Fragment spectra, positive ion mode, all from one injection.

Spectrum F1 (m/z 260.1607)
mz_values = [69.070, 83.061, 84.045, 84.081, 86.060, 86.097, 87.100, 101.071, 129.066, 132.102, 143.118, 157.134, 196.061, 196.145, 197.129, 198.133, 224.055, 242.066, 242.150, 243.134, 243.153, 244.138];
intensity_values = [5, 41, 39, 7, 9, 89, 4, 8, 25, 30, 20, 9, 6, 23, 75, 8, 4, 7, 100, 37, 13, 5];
assignment = ["C5H9+", "C4H7N2+", "C4H6NO+", "C5H10N+", "C4H8NO+", "C5H12N+", "", "C4H9N2O+", "C5H9N2O2+", "C6H14NO2+", "C7H15N2O+", "C8H17N2O+", "", "C10H18N3O+", "C10H17N2O2+", "", "", "", "C11H20N3O3+", "C11H19N2O4+", "", ""]
What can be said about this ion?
Likely formula C11H21N3O4 ([M+H]+, ion C11H22N3O4+). Likely class: Carboxylic acids and derivatives. Confidence 0.99. Eluted at 31 s.
Chance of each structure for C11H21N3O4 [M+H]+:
Gln-Ile, CCC(C)C(NC(=O)C(N)CCC(N)=O)C(=O)O (0.10)
Gln-Leu, CC(C)CC(NC(=O)C(N)CCC(N)=O)C(=O)O (0.06)
other (0.84)

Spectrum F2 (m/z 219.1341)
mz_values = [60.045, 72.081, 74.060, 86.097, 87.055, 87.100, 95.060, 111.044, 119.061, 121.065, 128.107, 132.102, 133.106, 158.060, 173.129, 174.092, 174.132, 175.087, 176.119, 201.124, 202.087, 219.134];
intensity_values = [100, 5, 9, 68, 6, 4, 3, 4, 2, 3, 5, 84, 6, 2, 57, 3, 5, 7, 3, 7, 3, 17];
assignment = ["C2H6NO+", "C4H10N+", "C3H8NO+", "C5H12N+", "C3H7N2O+", "", "", "", "", "", "C7H14NO+", "C6H14NO2+", "", "", "C8H17N2O2+", "", "", "", "", "C9H17N2O3+", "", "precursor"]
Annotation?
Neutral formula C9H18N2O4 ([M+H]+); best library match Serylleucine, SMILES CC(C)CC(NC(=O)C(N)CO)C(=O)O. Alternative with the same formula: Ser-Ile (CCC(C)C(NC(=O)C(N)CO)C(=O)O). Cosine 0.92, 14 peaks. Eluted at 32 s.

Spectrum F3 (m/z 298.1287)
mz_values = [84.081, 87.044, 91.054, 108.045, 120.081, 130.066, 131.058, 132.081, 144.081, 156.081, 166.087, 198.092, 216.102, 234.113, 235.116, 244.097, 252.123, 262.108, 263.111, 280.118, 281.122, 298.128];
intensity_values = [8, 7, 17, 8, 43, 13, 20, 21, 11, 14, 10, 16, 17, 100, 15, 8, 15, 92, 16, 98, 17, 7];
assignment = ["", "C4H7O2+", "C7H7+", "", "C8H10N+", "C9H8N+", "", "C9H10N+", "C10H10N+", "C11H10N+", "C9H12NO2+", "C13H12NO+", "C13H14NO2+", "C13H16NO3+", "", "C14H14NO3+", "C13H18NO4+", "C14H16NO4+", "", "C14H18NO5+", "", "precursor"]
Which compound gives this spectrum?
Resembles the [M+H]+ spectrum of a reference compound (O=CC(NC(Cc1ccccc1)C(=O)O)C(O)C(O)C(O)CO, m/z 328.1391); the precursor differs by -CH2O. Ion C14H20NO6+, neutral C14H19NO6. The formula is firmer than the structure. Eluted at 33 s.

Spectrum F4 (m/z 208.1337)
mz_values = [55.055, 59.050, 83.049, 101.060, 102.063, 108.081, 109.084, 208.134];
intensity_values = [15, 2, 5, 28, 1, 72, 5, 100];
assignment = ["C4H7+", "", "C5H7O+", "C5H9O2+", "", "C7H10N+", "", "precursor"]
Which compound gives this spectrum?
The ion is C12H18NO2+. Confidence 1.00. Eluted at 34 s.

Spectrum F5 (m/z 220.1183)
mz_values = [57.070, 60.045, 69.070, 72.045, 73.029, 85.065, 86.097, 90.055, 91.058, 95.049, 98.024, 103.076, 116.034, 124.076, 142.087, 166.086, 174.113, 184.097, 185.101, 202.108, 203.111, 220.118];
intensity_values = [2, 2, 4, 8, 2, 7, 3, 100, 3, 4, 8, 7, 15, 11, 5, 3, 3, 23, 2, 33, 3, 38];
assignment = ["C4H9+", "", "C5H9+", "C3H6NO+", "C3H5O2+", "C5H9O+", "C5H12N+", "C3H8NO2+", "", "C6H7O+", "C4H4NO2+", "C5H11O2+ from *C(O)C(C)(C)CO", "C4H6NO3+ from *C(=O)NCCC(=O)O", "C7H10NO+", "C7H12NO2+", "C9H12NO2+", "C8H16NO3+", "C9H14NO3+", "", "C9H16NO4+", "", "precursor"]
Best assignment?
pantothenic acid, C9H17NO5, [M+H]+, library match (level 2). SMILES CC(C)(CO)C(O)C(=O)NCCC(=O)O. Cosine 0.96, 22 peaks. Eluted at 34 s.

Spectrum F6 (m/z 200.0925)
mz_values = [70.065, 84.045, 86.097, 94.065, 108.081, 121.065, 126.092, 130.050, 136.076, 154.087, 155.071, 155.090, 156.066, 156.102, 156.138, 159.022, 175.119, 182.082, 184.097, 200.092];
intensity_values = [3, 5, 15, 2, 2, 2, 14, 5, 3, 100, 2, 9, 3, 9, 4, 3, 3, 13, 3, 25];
assignment = ["", "C4H6NO+", "C5H12N+", "", "", "", "C7H12NO+", "C5H8NO3+", "", "C8H12NO2+", "", "", "", "C8H14NO2+", "", "", "", "C9H12NO3+", "", "precursor"]
Which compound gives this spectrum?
Best ion formula, uncertain: C9H14NO4+. Confidence 0.89. Eluted at 34 s.

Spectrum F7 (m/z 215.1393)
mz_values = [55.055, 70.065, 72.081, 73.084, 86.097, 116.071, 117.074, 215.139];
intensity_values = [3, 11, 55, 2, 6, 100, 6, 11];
assignment = ["C4H7+", "C4H8N+ pyrrolinium (proline/pyrrolidine immonium)", "C4H10N+ valine immonium", "", "C5H12N+", "C5H10NO2+ from *N1CCCC1C(=O)O", "", "precursor"]
Which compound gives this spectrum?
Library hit: Valylproline; C10H18N2O3; [M+H]+; CC(C)C(N)C(=O)N1CCCC1C(=O)O. Belongs to Organic acids and derivatives > Carboxylic acids and derivatives. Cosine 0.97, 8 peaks. Eluted at 34 s.

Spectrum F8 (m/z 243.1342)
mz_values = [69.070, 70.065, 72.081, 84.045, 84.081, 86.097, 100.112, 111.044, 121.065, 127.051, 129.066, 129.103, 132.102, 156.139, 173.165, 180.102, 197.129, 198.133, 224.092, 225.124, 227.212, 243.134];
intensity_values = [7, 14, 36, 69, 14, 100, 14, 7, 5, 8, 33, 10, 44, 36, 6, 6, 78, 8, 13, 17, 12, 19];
assignment = ["C5H9+", "C4H8N+", "C4H10N+", "C4H6NO+", "C5H10N+", "C5H12N+", "C6H14N+", "C6H7O2+", "C8H9O+", "C5H7N2O2+", "C5H9N2O2+", "C6H13N2O+", "C6H14NO2+", "C9H18NO+", "", "C10H14NO2+", "C10H17N2O2+", "", "", "C11H17N2O3+", "", "precursor"]
Identity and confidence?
The ion is C11H19N2O4+. Likely class: Carboxylic acids and derivatives. Confidence 1.00. Eluted at 35 s.

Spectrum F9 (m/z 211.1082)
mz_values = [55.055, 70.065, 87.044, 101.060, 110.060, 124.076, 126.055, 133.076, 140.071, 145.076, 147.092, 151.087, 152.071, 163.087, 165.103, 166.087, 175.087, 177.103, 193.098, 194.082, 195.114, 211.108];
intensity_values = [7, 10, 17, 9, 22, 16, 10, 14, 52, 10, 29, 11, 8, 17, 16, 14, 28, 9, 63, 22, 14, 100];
assignment = ["C4H7+", "C4H8N+", "C4H7O2+", "C5H9O2+", "C6H8NO+", "C7H10NO+", "C6H8NO2+", "C8H9N2+", "C7H10NO2+", "C9H9N2+", "C9H11N2+", "C8H11N2O+", "C8H10NO2+", "C9H11N2O+", "C9H13N2O+", "C9H12NO2+", "C10H11N2O+", "", "C10H13N2O2+", "C10H12NO3+", "", "precursor"]
What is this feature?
Likely formula C10H14N2O3 ([M+H]+, ion C10H15N2O3+). Confidence 0.81. Eluted at 35 s.

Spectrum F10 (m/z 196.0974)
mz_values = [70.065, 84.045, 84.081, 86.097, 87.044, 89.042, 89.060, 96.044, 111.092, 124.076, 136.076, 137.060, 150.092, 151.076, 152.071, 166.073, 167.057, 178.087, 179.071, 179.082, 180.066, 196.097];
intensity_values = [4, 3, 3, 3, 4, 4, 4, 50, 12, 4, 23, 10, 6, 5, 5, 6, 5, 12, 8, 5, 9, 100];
assignment = ["C4H8N+", "C4H6NO+", "C5H10N+", "", "C4H7O2+", "", "C4H9O2+", "C5H6NO+", "", "C7H10NO+", "C8H10NO+", "C8H9O2+", "C9H12NO+", "C9H11O2+", "C8H10NO2+", "", "", "C10H12NO2+", "C10H11O3+", "", "C9H10NO3+", "precursor"]
What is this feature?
Best ion formula, uncertain: C10H14NO3+. Confidence 0.78. Eluted at 36 s.
Chance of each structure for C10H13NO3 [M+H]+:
Tyrosine methyl ester, COC(=O)C(N)Cc1ccc(O)cc1 (0.26)
other (0.74)

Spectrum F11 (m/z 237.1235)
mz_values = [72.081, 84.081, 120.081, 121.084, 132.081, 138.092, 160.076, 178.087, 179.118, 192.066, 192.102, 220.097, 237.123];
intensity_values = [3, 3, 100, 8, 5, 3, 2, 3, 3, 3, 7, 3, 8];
assignment = ["", "", "C8H10N+", "", "C9H10N+", "", "", "", "", "", "C11H14NO2+", "", "precursor"]
Annotation?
Likely formula C12H16N2O3 ([M+H]+, ion C12H17N2O3+). Confidence 0.85. Eluted at 37 s.

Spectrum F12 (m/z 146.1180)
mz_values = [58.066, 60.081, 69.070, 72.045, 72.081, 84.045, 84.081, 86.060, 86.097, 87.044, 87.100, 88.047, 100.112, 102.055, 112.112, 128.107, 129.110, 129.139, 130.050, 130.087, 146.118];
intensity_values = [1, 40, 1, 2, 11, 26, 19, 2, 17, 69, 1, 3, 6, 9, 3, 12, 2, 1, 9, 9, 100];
assignment = ["", "C3H10N+", "", "", "C4H10N+", "C4H6NO+", "C5H10N+", "", "C5H12N+", "C4H7O2+", "", "", "C6H14N+", "C4H8NO2+", "", "C7H14NO+", "", "", "", "C6H12NO2+", "precursor"]
Which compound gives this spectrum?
The ion is C7H16NO2+. Confidence 1.00. Eluted at 37 s.

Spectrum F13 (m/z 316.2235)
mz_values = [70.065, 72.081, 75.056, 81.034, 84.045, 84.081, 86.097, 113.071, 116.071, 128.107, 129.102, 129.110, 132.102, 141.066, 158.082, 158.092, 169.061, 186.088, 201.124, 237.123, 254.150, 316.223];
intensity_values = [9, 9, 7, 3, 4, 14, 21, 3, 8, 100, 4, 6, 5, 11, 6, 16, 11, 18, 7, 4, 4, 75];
assignment = ["C4H8N+", "C4H10N+", "C2H7N2O+", "", "", "C5H10N+", "C5H12N+", "", "C5H10NO2+", "C7H14NO+", "C6H13N2O+", "", "C6H14NO2+", "C6H9N2O2+", "C7H12NO3+", "C6H12N3O2+", "C7H9N2O3+", "C7H12N3O3+", "C9H17N2O3+", "", "", "precursor"]
Annotation?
Likely formula C15H29N3O4 ([M+H]+, ion C15H30N3O4+). Confidence 0.89. Eluted at 38 s.
Chance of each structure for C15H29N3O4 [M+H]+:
CCCC(=O)NCCCNCCCCNC(=O)CCC(=O)O (in silico) (0.10)
CC(C)C(=O)NCCCNCCCCNC(=O)CCC(=O)O (in silico) (0.05)
other (0.85)

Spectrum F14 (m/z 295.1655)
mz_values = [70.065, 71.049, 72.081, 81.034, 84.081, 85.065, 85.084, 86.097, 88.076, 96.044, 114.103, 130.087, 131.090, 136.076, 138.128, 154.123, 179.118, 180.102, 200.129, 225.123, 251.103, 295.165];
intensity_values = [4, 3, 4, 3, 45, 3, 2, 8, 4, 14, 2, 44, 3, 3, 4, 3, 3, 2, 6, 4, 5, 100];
assignment = ["C4H8N+", "C4H7O+", "C4H10N+", "C5H5O+", "C5H10N+", "C5H9O+", "", "C5H12N+", "C4H10NO+", "C5H6NO+", "", "C6H12NO2+", "", "C8H10NO+", "C9H16N+", "C9H16NO+", "C10H15N2O+", "C10H14NO2+", "C10H18NO3+", "C11H17N2O3+", "C12H15N2O4+", "precursor"]
Which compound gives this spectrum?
The ion is C15H23N2O4+. Confidence 0.92. Eluted at 39 s.

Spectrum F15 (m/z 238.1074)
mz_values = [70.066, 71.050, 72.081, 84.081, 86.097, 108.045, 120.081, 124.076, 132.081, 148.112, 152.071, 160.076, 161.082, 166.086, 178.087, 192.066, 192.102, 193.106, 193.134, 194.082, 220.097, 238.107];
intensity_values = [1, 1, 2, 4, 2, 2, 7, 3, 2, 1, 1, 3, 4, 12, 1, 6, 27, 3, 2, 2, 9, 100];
assignment = ["C4H8N+", "C4H7O+", "C4H10N+", "C5H10N+", "C5H12N+", "C6H6NO+", "C8H10N+", "C7H10NO+", "C9H10N+", "C10H14N+", "C8H10NO2+", "C10H10NO+", "C7H13O4+", "C9H12NO2+", "C10H12NO2+", "C10H10NO3+", "C11H14NO2+", "", "", "C10H12NO3+", "C12H14NO3+", "precursor"]
What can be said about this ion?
Likely formula C12H15NO4 ([M+H]+, ion C12H16NO4+). Likely class: Carboxylic acids and derivatives. Confidence 0.96. Eluted at 40 s.

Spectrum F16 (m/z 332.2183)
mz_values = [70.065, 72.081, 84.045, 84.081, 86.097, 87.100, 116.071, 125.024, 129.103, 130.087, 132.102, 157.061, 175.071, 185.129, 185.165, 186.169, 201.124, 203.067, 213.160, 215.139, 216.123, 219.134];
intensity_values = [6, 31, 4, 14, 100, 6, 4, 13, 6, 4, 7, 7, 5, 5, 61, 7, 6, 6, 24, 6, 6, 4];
assignment = ["C4H8N+", "C4H10N+", "", "C5H10N+", "C5H12N+", "", "C5H10NO2+", "C6H5O3+", "C6H13N2O+", "C6H12NO2+", "C6H14NO2+", "C6H9N2O3+", "C6H11N2O4+", "C9H17N2O2+", "C10H21N2O+", "", "C9H17N2O3+", "C7H11N2O5+", "C11H21N2O2+", "C10H19N2O3+", "C10H18NO4+", "C9H19N2O4+"]
Which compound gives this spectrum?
Likely formula C15H29N3O5 ([M+H]+, ion C15H30N3O5+). Confidence 0.96. Eluted at 41 s.
Chance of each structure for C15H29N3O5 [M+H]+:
Leu-Val-Thr, CC(C)CC(N)C(=O)NC(C(=O)NC(C(=O)O)C(C)O)C(C)C (0.09)
Ile-Val-Thr, CCC(C)C(N)C(=O)NC(C(=O)NC(C(=O)O)C(C)O)C(C)C (0.03)
other (0.88)

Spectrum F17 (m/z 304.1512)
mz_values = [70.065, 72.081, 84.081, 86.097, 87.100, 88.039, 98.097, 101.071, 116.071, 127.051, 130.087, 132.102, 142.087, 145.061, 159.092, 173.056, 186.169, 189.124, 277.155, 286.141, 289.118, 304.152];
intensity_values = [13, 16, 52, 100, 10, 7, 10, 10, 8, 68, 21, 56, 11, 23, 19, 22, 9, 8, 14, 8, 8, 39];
assignment = ["C4H8N+", "C4H10N+", "C5H10N+", "C5H12N+", "", "C3H6NO2+", "C6H12N+", "C4H9N2O+", "C5H10NO2+", "C5H7N2O2+", "C6H12NO2+", "C6H14NO2+", "C7H12NO2+", "C5H9N2O3+", "C10H11N2+", "C6H9N2O4+", "", "C8H17N2O3+", "", "C12H20N3O5+", "", "precursor"]
What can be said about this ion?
Likely formula C12H21N3O6 ([M+H]+, ion C12H22N3O6+). Confidence 0.96. Eluted at 41 s.
Chance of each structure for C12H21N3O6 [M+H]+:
Gly-Asp-Ile, CCC(C)C(NC(=O)C(CC(=O)O)NC(=O)CN)C(=O)O (0.14)
Gly-Asp-Leu, CC(C)CC(NC(=O)C(CC(=O)O)NC(=O)CN)C(=O)O (0.07)
Asp-Gly-Leu, CC(C)CC(NC(=O)CNC(=O)C(N)CC(=O)O)C(=O)O (0.04)
other (0.75)

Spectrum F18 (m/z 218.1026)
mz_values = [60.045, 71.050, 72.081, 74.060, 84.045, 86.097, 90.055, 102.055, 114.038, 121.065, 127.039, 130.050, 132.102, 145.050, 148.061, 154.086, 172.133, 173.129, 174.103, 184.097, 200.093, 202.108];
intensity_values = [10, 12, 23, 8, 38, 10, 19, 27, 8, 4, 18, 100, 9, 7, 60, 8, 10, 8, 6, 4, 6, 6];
assignment = ["C2H6NO+", "C4H7O+", "C4H10N+", "C3H8NO+", "C4H6NO+", "C5H12N+", "C3H8NO2+", "C4H8NO2+", "", "C8H9O+", "C6H7O3+", "C5H8NO3+", "C6H14NO2+", "C6H9O4+", "C5H10NO4+", "C8H12NO2+", "", "", "", "", "C9H14NO4+", ""]
Best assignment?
Likely formula C9H15NO5 ([M+H]+, ion C9H16NO5+). Confidence 0.90. Eluted at 43 s.
Chance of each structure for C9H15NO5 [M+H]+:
2-(butanoylamino)pentanedioic acid, CCCC(=O)NC(CCC(=O)O)C(=O)O (0.40)
other (0.60)

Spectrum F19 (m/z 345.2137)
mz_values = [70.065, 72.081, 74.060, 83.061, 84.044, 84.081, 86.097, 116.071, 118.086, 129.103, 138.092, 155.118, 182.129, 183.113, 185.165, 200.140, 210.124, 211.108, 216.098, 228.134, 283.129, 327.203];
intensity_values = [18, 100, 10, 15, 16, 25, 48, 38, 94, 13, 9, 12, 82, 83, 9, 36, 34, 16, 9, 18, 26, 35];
assignment = ["C4H8N+", "C4H10N+", "C3H8NO+", "C4H7N2+", "C4H6NO+", "C5H10N+", "C5H12N+", "C5H10NO2+", "C5H12NO2+", "C6H13N2O+", "C8H12NO+", "C8H15N2O+", "C9H16N3O+", "C9H15N2O2+", "C10H21N2O+", "C9H18N3O2+", "C10H16N3O2+", "C10H15N2O3+", "C8H14N3O4+", "C10H18N3O3+", "", "C15H27N4O4+"]
Annotation?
Likely formula C15H28N4O5 ([M+H]+, ion C15H29N4O5+). Confidence 0.99. Eluted at 44 s.
Chance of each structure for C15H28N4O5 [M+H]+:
Gln-Val-Val, CC(C)C(NC(=O)C(NC(=O)C(N)CCC(N)=O)C(C)C)C(=O)O (0.24)
other (0.76)

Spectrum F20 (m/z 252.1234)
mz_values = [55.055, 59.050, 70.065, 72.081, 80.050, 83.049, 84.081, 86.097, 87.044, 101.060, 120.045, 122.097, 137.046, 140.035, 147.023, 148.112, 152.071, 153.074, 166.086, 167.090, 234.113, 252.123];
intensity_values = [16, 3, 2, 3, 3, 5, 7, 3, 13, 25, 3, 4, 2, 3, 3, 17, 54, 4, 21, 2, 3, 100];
assignment = ["C4H7+", "C3H7O+", "", "C4H10N+", "C5H6N+", "C5H7O+", "C5H10N+", "C5H12N+", "C4H7O2+", "C5H9O2+", "C7H6NO+", "C8H12N+", "", "C6H6NO3+", "", "C10H14N+", "C8H10NO2+", "", "C9H12NO2+", "", "C13H16NO3+", "precursor"]
Which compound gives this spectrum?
The ion is C13H18NO4+. Confidence 1.00. Eluted at 44 s.

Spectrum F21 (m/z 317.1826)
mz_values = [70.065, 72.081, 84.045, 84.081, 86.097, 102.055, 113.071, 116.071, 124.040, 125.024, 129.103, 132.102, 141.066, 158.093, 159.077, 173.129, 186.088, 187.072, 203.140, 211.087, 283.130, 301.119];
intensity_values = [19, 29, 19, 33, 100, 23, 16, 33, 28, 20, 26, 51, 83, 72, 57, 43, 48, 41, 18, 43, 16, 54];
assignment = ["C4H8N+", "C4H10N+", "C4H6NO+", "C5H10N+", "C5H12N+", "C4H8NO2+", "C5H9N2O+", "C5H10NO2+", "C6H6NO2+", "C6H5O3+", "C6H13N2O+", "C6H14NO2+", "C6H9N2O2+", "C6H12N3O2+", "C6H11N2O3+", "C8H17N2O2+", "C7H12N3O3+", "C7H11N2O4+", "C9H19N2O3+", "", "", ""]
Annotation?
Likely formula C13H24N4O5 ([M+H]+, ion C13H25N4O5+). Likely class: Polypeptides. Confidence 0.98. Eluted at 44 s.
Chance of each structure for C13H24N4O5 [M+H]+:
Asn-Ala-Ile, CCC(C)C(NC(=O)C(C)NC(=O)C(N)CC(N)=O)C(=O)O (0.11)
Asn-Ala-Leu, CC(C)CC(NC(=O)C(C)NC(=O)C(N)CC(N)=O)C(=O)O (0.11)
other (0.78)

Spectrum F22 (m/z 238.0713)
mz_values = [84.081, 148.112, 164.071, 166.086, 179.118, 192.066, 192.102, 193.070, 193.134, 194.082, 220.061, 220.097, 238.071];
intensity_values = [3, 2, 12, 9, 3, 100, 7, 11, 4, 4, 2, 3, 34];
assignment = ["", "", "C9H10NO2+", "C9H12NO2+", "", "C10H10NO3+", "", "", "", "", "", "", "precursor"]
Which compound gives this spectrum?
Likely formula C11H11NO5 ([M+H]+, ion C11H12NO5+). Confidence 0.89. Eluted at 44 s.

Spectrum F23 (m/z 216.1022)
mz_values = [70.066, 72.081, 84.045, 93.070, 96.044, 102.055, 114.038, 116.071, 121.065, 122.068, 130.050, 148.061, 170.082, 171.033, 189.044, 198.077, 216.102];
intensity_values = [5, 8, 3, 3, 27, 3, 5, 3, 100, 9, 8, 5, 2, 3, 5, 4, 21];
assignment = ["C4H8N+", "", "", "", "C5H6NO+", "", "", "", "C8H9O+", "", "", "", "", "", "", "", "precursor"]
Best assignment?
The ion is C13H14NO2+. Confidence 1.00. Eluted at 46 s.

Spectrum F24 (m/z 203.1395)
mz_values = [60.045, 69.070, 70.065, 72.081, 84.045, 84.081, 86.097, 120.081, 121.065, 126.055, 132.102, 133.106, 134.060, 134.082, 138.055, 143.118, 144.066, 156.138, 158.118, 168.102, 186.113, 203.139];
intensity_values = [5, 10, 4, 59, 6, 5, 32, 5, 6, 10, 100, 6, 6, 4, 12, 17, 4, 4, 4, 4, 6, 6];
assignment = ["C2H6NO+", "C5H9+", "C4H8N+", "C4H10N+", "C4H6NO+", "C5H10N+", "C5H12N+", "C8H10N+", "C8H9O+", "C6H8NO2+", "C6H14NO2+", "", "", "C5H12NO3+", "", "C7H15N2O+", "C6H10NO3+", "", "", "C9H14NO2+", "C9H16NO3+", "precursor"]
Which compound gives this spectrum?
The ion is C9H19N2O3+. Confidence 1.00. Possibly an in-source product of F21. Eluted at 46 s.

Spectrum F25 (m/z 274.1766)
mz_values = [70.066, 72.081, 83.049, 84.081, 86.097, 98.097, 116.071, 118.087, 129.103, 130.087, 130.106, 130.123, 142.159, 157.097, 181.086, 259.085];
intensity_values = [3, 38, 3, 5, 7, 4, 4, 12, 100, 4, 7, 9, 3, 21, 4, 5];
assignment = ["", "C4H10N+", "", "C5H10N+", "C5H12N+", "", "C5H10NO2+", "C5H12NO2+", "C6H13N2O+", "", "", "C7H16NO+", "", "C7H13N2O2+", "", ""]
Which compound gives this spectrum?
Likely formula C12H23N3O4 ([M+H]+, ion C12H24N3O4+). Confidence 0.97. Eluted at 46 s.
Chance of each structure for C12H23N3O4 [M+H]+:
Gly-Val-Val, CC(C)C(NC(=O)C(NC(=O)CN)C(C)C)C(=O)O (0.45)
Val-Gly-Val, CC(C)C(N)C(=O)NCC(=O)NC(C(=O)O)C(C)C (0.05)
other (0.50)

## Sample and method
Species: Homo sapiens
Mass spectrometer: Q Exactive
Preparation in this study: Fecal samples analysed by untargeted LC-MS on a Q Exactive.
Clinical group: inflammatory bowel disease
Material: feces
Dataset: IBD Stool Samples Metabolomics
Tags: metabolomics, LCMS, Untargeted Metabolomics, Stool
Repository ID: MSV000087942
